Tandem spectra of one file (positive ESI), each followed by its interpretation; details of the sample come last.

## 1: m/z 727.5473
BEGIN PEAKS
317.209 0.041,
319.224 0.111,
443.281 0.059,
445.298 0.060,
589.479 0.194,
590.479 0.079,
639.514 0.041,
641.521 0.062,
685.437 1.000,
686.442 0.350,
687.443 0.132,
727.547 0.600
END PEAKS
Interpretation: Not annotated. RT 724 s.

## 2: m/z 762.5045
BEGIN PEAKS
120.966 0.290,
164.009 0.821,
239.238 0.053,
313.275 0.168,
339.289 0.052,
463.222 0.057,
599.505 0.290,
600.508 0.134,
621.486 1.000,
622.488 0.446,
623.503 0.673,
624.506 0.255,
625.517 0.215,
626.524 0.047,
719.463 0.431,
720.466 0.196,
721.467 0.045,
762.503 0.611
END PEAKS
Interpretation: C41H74NNaO8P+; most likely C41H74NO8P as [M+Na]+. No structure assigned. RT 789 s.
Peak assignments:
  164.009 = C2H8NNaO4P+
  239.238 = C16H31O+
  313.275 = C19H37O3+
  339.289 = C21H39O3+
  463.222 = C23H37NaO6P+
  599.505 = C39H67O4+
  621.486 = C39H66NaO4+
  625.517 = C39H70NaO4+
  719.463 = C39H69NaO8P+ (loss of C2H5N)
  762.503 = C41H74NNaO8P+ precursor

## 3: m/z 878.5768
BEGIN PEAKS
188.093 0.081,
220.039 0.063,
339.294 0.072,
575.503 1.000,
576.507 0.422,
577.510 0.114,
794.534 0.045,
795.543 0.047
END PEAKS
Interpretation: The ion is C45H85NO13P+. Class: Glycerophospholipids. RT 640 s.
Peak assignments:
  188.093 = C8H14NO4+
  575.503 = C37H67O4+
  794.534 = C44H77NO9P+ (loss of CH8O4)

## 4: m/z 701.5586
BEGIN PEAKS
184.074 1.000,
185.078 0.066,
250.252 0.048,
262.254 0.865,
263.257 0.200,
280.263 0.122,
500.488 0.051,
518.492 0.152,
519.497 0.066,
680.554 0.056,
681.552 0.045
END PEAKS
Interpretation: SM 34:2;O2, C39H77N2O6P, [M+H]+; sphingomyelin by its class-specific fragments. Only the total of carbons and double bonds is known. RT 607 s.
Peak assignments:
  184.074 = C5H15NO4P+
  262.254 = C18H32N+

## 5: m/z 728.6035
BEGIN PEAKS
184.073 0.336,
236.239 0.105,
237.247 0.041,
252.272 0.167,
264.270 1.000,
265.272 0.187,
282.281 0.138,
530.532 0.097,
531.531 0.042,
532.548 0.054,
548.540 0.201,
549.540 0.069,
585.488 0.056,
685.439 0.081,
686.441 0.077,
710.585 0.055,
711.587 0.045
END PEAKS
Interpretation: HexCer 18:1;O2/18:0, C42H81NO8, [M+H]+; hexosylceramide by its class-specific fragments. RT 659 s.
Peak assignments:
  236.239 = C16H30N+
  530.532 = C36H68NO+
  532.548 = C36H70NO+
  548.540 = C36H70NO2+

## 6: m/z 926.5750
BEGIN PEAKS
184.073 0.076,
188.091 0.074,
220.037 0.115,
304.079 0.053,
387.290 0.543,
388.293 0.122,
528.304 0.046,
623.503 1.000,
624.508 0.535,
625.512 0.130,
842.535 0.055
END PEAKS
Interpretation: C49H85NO13P+; most likely C49H84NO13P as [M+H]+. No structure assigned. RT 617 s.
Peak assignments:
  184.073 = C5H15NO4P+
  188.091 = C8H14NO4+
  220.037 = C7H11NO5P+
  387.290 = C25H39O3+
  624.508 = C33H70NO9+
  842.535 = C48H77NO9P+ (loss of CH8O4)
Structure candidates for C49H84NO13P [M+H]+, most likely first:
  CCC=CCC=CCC=CCC=CCC=CCC=CCCC(=O)OC(COC(=O)CCCCCCCCCCCCCCC)COP(=O)(O)OCCNCC1(O)OCC(O)C(O)C1O (0.47)
  other (0.53)

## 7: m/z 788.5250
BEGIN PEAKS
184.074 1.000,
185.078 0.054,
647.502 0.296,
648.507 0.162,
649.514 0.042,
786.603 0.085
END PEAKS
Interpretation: The ion is C45H75NO8P+. RT 615 s.
Peak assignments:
  184.074 = C5H15NO4P+

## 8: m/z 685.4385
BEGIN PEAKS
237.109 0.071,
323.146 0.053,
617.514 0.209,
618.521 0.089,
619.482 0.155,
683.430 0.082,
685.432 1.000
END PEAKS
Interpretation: No confident match or formula. RT 778 s.

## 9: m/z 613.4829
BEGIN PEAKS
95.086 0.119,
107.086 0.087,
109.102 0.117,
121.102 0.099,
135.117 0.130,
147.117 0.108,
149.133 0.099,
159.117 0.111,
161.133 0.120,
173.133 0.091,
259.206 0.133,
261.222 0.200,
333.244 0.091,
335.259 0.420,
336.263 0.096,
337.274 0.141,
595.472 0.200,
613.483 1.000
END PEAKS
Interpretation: The ion is C39H65O5+. RT 609 s.
Peak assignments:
  95.086 = C7H11+
  107.086 = C8H11+
  109.102 = C8H13+
  121.102 = C9H13+
  135.117 = C10H15+
  147.117 = C11H15+
  149.133 = C11H17+
  159.117 = C12H15+
  161.133 = C12H17+
  173.133 = C13H17+
  259.206 = C18H27O+
  261.222 = C18H29O+
  333.244 = C21H33O3+
  335.259 = C21H35O3+
  337.274 = C21H37O3+
  595.472 = C39H63O4+ (loss of H2O)
  613.483 = C39H65O5+ precursor

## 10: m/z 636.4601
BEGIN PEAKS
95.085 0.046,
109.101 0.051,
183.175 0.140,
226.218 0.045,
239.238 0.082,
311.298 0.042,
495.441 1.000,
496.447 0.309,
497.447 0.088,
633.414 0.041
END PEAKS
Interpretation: [M+H]+ of PE 28:0, C33H66NO8P (rule-based lipid annotation). Sum composition; the individual chains are not resolved. RT 604 s.
Peak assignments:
  109.101 = C8H13+
  183.175 = C12H23O+
  239.238 = C16H31O+
  495.441 = C31H59O4+

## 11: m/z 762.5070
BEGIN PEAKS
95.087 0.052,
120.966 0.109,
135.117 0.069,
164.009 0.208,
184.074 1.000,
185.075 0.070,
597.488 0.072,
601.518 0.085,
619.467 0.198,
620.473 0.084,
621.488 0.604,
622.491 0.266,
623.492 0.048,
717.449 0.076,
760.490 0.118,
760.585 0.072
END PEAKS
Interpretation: The ion is C43H73NO8P+. RT 607 s.
Peak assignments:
  95.087 = C7H11+
  135.117 = C10H15+
  184.074 = C5H15NO4P+
  717.449 = C41H66O8P+ (loss of C2H7N)

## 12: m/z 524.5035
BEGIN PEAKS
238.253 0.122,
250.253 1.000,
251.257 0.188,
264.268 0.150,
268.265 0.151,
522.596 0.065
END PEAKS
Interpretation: C33H66NO3+; most likely C33H65NO3 as [M+H]+. No structure assigned. RT 664 s.
Peak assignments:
  238.253 = C16H32N+
  250.253 = C17H32N+

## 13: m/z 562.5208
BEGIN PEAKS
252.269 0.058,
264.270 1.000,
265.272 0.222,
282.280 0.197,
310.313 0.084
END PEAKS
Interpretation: Head-group and chain ions give ceramide: Cer 18:1;O2/18:2, C36H67NO3, [M+H]+. Double-bond positions are not determined. RT 658 s.
Peak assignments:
  252.269 = C17H34N+
  264.270 = C18H34N+
  282.280 = C18H36NO+

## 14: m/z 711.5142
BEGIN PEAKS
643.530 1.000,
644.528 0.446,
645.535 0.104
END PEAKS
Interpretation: Not annotated. RT 761 s.

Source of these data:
Source given for the study: food metagenome
Mass spectrometer: maXis
Preparation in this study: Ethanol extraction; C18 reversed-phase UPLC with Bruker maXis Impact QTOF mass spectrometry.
Sample metadata: extract: ethanol; material: food; method: C18 RP-UPLC, Bruker maXis Impact QTOF
Data set: ONR - Human Diet - QTOF
Tags: food
Accession: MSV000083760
